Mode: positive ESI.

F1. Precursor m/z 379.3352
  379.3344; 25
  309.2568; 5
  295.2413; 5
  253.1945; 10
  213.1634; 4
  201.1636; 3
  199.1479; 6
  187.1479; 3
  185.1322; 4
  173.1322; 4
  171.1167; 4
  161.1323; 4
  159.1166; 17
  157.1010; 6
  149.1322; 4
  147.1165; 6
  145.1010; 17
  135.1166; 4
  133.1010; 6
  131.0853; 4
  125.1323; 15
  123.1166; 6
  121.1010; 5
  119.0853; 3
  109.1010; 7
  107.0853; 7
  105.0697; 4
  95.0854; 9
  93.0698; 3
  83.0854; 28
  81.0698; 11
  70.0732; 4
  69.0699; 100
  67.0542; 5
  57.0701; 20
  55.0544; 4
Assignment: The ion is C28H43+. Likely class: Steroids and steroid derivatives. Retention 10.1 min.
Peak assignments: 55.0544 C4H7+; 57.0701 C4H9+; 67.0542 C5H7+; 69.0699 C5H9+; 81.0698 C6H9+; 83.0854 C6H11+; 95.0854 C7H11+; 107.0853 C8H11+; 109.1010 C8H13+; 121.1010 C9H13+; 123.1166 C9H15+; 125.1323 C9H17+; 131.0853 C10H11+; 133.1010 C10H13+; 145.1010 C11H13+; 147.1165 C11H15+; 149.1322 C11H17+; 157.1010 C12H13+; 159.1166 C12H15+; 173.1322 C13H17+; 185.1322 C14H17+; 199.1479 C15H19+; 213.1634 C16H21+; 253.1945 C19H25+; 295.2413 C22H31+; 309.2568 C23H33+; 379.3344 C28H43+ (precursor)
Candidates, with the chance of each: Ergosterol, CC(C)C(C)C=CC(C)C1CCC2C3=CC=C4CC(O)CCC4(C)C3CCC21C as [M+H-H2O]+, p=26%; CC(C)C(C)C=CC(C)C1CCC2C3C(O)C=C4CC(O)CCC4(C)C3CCC12C as [M+H-2H2O]+, p=8%; CC1=C(C=CC2=CCCC3(C)C2CCC3C(C)C=CC(C)C(C)C)CC(O)CC1 as [M+H-H2O]+, p=4%; ergosta-7,22-diene-3beta,6beta-diol, CC(C)C(C)C=CC(C)C1CCC2C3=CC(O)C4CC(O)CCC4(C)C3CCC21C as [M+H-2H2O]+, p=3%; none of these, p=59%

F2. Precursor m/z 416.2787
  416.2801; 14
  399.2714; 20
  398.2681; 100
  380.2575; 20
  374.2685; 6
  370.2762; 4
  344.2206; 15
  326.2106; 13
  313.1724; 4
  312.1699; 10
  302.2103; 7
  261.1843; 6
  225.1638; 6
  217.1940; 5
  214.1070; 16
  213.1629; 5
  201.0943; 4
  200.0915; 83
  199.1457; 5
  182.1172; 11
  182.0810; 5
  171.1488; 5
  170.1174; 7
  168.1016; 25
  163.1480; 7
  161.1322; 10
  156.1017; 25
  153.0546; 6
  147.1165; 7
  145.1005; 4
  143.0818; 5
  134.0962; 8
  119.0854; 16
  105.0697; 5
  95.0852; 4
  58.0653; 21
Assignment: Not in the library, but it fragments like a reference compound (CCC(C)c1c(O)c(C(=O)C2C3C(C)CC(C)CC3C=CC2C2(C)OC2C)c(O)n1C) offset by -14.0157 = -CH2. Ion C25H38NO4+, neutral C25H37NO4. Likely change: one CH2 fewer (demethylated form or lower homolog). The scaffold is a hypothesis. Retention 10.1 min.
Peak assignments: 95.0852 C7H11+; 105.0697 C8H9+; 119.0854 C9H11+; 145.1005 C11H13+; 147.1165 C11H15+; 156.1017 C8H14NO2+; 161.1322 C12H17+; 163.1480 C12H19+; 168.1016 C9H14NO2+; 170.1174 C9H16NO2+; 182.0810 C9H12NO3+; 182.1172 C10H16NO2+; 200.0915 C9H14NO4+; 213.1629 C16H21+; 214.1070 C10H16NO4+; 217.1940 C16H25+; 225.1638 C17H21+; 261.1843 C17H25O2+; 302.2103 C19H28NO2+; 326.2106 C21H28NO2+; 344.2206 C21H30NO3+; 374.2685 C23H36NO3+; 380.2575 C25H34NO2+; 398.2681 C25H36NO3+; 416.2801 C25H38NO4+ (precursor)

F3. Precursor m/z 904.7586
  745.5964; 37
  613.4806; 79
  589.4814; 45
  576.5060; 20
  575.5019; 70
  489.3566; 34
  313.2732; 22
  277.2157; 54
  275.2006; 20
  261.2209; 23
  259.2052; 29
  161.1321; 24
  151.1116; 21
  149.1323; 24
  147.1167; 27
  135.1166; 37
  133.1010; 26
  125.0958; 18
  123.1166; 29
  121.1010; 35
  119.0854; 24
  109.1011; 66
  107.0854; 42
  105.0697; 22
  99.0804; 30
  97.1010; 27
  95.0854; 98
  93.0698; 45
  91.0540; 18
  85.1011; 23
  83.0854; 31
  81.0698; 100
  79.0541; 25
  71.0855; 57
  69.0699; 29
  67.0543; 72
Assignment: Best ion formula, uncertain: C55H102NO8+. Retention 10.1 min.
Peak assignments: 67.0543 C5H7+; 69.0699 C5H9+; 71.0855 C5H11+; 79.0541 C6H7+; 81.0698 C6H9+; 83.0854 C6H11+; 85.1011 C6H13+; 91.0540 C7H7+; 93.0698 C7H9+; 95.0854 C7H11+; 97.1010 C7H13+; 99.0804 C6H11O+; 105.0697 C8H9+; 107.0854 C8H11+; 109.1011 C8H13+; 119.0854 C9H11+; 121.1010 C9H13+; 123.1166 C9H15+; 125.0958 C8H13O+; 133.1010 C10H13+; 135.1166 C10H15+; 147.1167 C11H15+; 149.1323 C11H17+; 151.1116 C10H15O+; 161.1321 C12H17+; 259.2052 C18H27O+; 261.2209 C18H29O+; 275.2006 C18H27O2+; 277.2157 C18H29O2+; 313.2732 C19H37O3+; 489.3566 C30H49O5+; 575.5019 C37H67O4+; 589.4814 C37H65O5+; 745.5964 C46H81O7+

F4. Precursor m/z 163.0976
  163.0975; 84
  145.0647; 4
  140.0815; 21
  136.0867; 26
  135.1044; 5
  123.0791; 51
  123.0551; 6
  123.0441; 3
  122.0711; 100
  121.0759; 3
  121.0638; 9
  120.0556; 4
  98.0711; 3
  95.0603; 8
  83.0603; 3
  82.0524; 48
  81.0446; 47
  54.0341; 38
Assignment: The ion is C8H11N4+. Retention 10.1 min.
Peak assignments: 54.0341 C3H4N+; 81.0446 C4H5N2+; 95.0603 C5H7N2+; 122.0711 C6H8N3+; 123.0791 C6H9N3+•; 136.0867 C7H10N3+; 163.0975 C8H11N4+ (precursor)

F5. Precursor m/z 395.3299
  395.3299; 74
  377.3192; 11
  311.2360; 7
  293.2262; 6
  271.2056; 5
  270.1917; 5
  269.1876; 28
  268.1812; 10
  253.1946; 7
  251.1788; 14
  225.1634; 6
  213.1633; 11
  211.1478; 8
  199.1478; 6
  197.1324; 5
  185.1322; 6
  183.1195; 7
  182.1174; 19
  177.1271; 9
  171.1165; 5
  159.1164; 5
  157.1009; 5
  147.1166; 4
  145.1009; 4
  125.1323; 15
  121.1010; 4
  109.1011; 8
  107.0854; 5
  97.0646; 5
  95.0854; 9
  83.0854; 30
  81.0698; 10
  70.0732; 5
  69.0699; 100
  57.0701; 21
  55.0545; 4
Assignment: The ion is C28H43O+. Likely class: Steroids and steroid derivatives. Retention 10.1 min.
Peak assignments: 55.0545 C4H7+; 57.0701 C4H9+; 69.0699 C5H9+; 81.0698 C6H9+; 83.0854 C6H11+; 95.0854 C7H11+; 97.0646 C6H9O+; 107.0854 C8H11+; 109.1011 C8H13+; 121.1010 C9H13+; 125.1323 C9H17+; 145.1009 C11H13+; 147.1166 C11H15+; 157.1009 C12H13+; 159.1164 C12H15+; 171.1165 C13H15+; 177.1271 C12H17O+; 185.1322 C14H17+; 197.1324 C15H17+; 199.1478 C15H19+; 211.1478 C16H19+; 213.1633 C16H21+; 225.1634 C17H21+; 251.1788 C19H23+; 253.1946 C19H25+; 268.1812 C19H24O+•; 271.2056 C19H27O+; 293.2262 C22H29+; 311.2360 C22H31O+; 377.3192 C28H41+; 395.3299 C28H43O+ (precursor)

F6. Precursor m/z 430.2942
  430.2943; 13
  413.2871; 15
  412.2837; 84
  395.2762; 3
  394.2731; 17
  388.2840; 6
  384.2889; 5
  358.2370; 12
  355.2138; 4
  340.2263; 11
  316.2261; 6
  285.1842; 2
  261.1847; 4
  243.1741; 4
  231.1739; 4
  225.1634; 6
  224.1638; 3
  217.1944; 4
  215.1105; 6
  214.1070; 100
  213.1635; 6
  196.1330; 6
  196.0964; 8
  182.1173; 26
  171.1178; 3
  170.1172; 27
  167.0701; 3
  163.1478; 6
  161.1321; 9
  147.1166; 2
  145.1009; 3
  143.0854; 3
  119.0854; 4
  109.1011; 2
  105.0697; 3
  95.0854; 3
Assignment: C26H39NO4, [M+H]+, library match (level 2). SMILES CCC(C)c1c(O)c(C(=O)C2C3C(C)CC(C)CC3C=CC2C2(C)OC2C)c(O)n1C. Retention 10.2 min.
Peak assignments: 95.0854 C7H11+; 105.0697 C8H9+; 109.1011 C8H13+; 119.0854 C9H11+; 143.0854 C11H11+; 145.1009 C11H13+; 147.1166 C11H15+; 161.1321 C12H17+; 163.1478 C12H19+; 170.1172 C9H16NO2+; 182.1173 C10H16NO2+; 196.0964 C10H14NO3+; 196.1330 C11H18NO2+; 213.1635 C16H21+; 214.1070 C10H16NO4+; 217.1944 C16H25+; 224.1638 C13H22NO2+; 225.1634 C17H21+; 231.1739 C16H23O+; 243.1741 C17H23O+; 261.1847 C17H25O2+; 285.1842 C19H25O2+; 316.2261 C20H30NO2+; 340.2263 C22H30NO2+; 358.2370 C22H32NO3+; 384.2889 C25H38NO2+; 388.2840 C24H38NO3+; 394.2731 C26H36NO2+; 412.2837 C26H38NO3+; 430.2943 C26H40NO4+ (precursor)

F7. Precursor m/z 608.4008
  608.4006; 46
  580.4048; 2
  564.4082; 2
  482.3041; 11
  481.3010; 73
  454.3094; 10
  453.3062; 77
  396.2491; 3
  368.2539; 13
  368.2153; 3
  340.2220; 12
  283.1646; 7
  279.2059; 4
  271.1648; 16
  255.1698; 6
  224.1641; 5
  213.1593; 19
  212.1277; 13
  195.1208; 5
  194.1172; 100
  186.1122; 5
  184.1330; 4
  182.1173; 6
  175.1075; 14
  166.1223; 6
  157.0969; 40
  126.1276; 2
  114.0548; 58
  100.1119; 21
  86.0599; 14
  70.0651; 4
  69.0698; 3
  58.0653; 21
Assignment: Ion C31H54N5O7+, likely [M+H]+ of C31H53N5O7; structure open. Likely class: Peptidomimetics. Retention 10.2 min.
Peak assignments: 58.0653 C3H8N+; 70.0651 C4H8N+; 86.0599 C4H8NO+; 100.1119 C6H14N+; 114.0548 C5H8NO2+; 157.0969 C7H13N2O2+; 166.1223 C10H16NO+; 175.1075 C7H15N2O3+; 182.1173 C10H16NO2+; 184.1330 C10H18NO2+; 186.1122 C9H16NO3+; 194.1172 C11H16NO2+; 212.1277 C11H18NO3+; 213.1593 C11H21N2O2+; 224.1641 C13H22NO2+; 255.1698 C13H23N2O3+; 271.1648 C13H23N2O4+; 279.2059 C16H27N2O2+; 283.1646 C14H23N2O4+; 340.2220 C17H30N3O4+; 368.2539 C19H34N3O4+; 453.3062 C23H41N4O5+; 481.3010 C24H41N4O6+; 608.4006 C31H54N5O7+ (precursor)
Candidates for C31H53N5O7 [M+H]+, with the chance of each: CCC(C)C1NC(=O)C2CCCN2C(=O)C(C(C)CC)OC(=O)CCNC(=O)C(C)N(C)C(=O)C(C(C)CC)N(C)C1=O, p=7%; CCC(C)C1N=C(O)C2CCCN2C(=O)C(CC(C)C)OC(=O)CCN=C(O)C(C)N(C)C(=O)C(C(C)CC)N(C)C1=O, p=6%; none of these, p=87%

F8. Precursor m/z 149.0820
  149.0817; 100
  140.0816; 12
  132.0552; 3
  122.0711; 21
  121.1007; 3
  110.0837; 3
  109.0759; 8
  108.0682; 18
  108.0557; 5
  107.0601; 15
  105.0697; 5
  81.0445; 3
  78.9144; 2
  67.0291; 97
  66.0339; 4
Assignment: The ion is C7H9N4+. Retention 10.2 min.
Peak assignments: 67.0291 C3H3N2+; 107.0601 C6H7N2+; 108.0557 C5H6N3+; 108.0682 C6H8N2+•; 109.0759 C6H9N2+; 122.0711 C6H8N3+; 149.0817 C7H9N4+ (precursor)

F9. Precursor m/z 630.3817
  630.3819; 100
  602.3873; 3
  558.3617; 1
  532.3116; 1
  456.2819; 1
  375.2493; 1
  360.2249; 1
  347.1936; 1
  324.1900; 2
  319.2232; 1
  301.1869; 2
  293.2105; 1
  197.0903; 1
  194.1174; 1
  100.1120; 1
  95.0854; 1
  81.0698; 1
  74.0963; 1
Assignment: Ion C31H53N5NaO7+, likely [M+Na]+ of C31H53N5O7; structure open. Likely class: Peptidomimetics. Retention 10.2 min.
Peak assignments: 74.0963 C4H12N+; 81.0698 C6H9+; 95.0854 C7H11+; 100.1120 C6H14N+; 194.1174 C11H16NO2+; 293.2105 C18H29O3+; 301.1869 C13H25N4O4+; 347.1936 C17H28N2NaO4+; 360.2249 C18H31N3NaO3+; 532.3116 C27H42N5O6+; 558.3617 C28H49N5NaO5+; 602.3873 C30H53N5NaO6+; 630.3819 C31H53N5NaO7+ (precursor)

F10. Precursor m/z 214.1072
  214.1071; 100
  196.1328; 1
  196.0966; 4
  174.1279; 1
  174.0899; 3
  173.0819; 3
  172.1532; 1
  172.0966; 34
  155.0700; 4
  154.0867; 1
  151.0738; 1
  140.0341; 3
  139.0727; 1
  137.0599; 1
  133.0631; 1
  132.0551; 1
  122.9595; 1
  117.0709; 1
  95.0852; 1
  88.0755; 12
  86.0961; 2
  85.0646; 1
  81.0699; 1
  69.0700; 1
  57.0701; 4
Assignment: The ion is C10H16NO4+. Retention 10.2 min.
Peak assignments: 57.0701 C4H9+; 86.0961 C5H12N+; 88.0755 C4H10NO+; 140.0341 C6H6NO3+; 155.0700 C8H11O3+; 172.0966 C8H14NO3+; 196.0966 C10H14NO3+; 214.1071 C10H16NO4+ (precursor)

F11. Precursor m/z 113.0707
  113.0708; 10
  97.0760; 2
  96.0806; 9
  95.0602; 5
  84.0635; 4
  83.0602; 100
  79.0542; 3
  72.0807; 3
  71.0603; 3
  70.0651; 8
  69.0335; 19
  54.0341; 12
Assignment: The ion is C5H9N2O+. Retention 10.2 min.
Peak assignments: 54.0341 C3H4N+; 69.0335 C4H5O+; 70.0651 C4H8N+; 83.0602 C4H7N2+; 95.0602 C5H7N2+; 113.0708 C5H9N2O+ (precursor)

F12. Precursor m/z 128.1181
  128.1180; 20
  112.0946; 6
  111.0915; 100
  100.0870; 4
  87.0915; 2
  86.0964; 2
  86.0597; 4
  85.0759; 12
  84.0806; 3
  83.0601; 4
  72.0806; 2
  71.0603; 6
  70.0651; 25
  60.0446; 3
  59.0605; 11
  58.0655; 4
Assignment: The ion is C6H14N3+. Retention 10.2 min.
Peak assignments: 58.0655 C3H8N+; 59.0605 C2H7N2+; 70.0651 C4H8N+; 71.0603 C3H7N2+; 83.0601 C4H7N2+; 85.0759 C4H9N2+; 100.0870 C4H10N3+; 111.0915 C6H11N2+; 128.1180 C6H14N3+ (precursor)
Candidates for C6H13N3 [M+H]+, with the chance of each: 2-(2-methyl-4,5-dihydroimidazol-1-yl)ethanamine, CC1=NCCN1CCN, p=10%; none of these, p=90%

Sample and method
Species: Alternaria
MS platform: Q Exactive
Preparation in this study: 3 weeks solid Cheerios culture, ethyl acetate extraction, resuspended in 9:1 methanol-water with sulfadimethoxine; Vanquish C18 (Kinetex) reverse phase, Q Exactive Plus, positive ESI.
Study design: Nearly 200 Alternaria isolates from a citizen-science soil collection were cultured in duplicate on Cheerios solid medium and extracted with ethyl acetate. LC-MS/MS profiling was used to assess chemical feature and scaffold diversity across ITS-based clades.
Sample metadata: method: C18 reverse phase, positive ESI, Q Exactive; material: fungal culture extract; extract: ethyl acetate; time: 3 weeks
Project: Chemical and Genetic Fungal Diversity
Tags: LCMS, ALTERNARIA
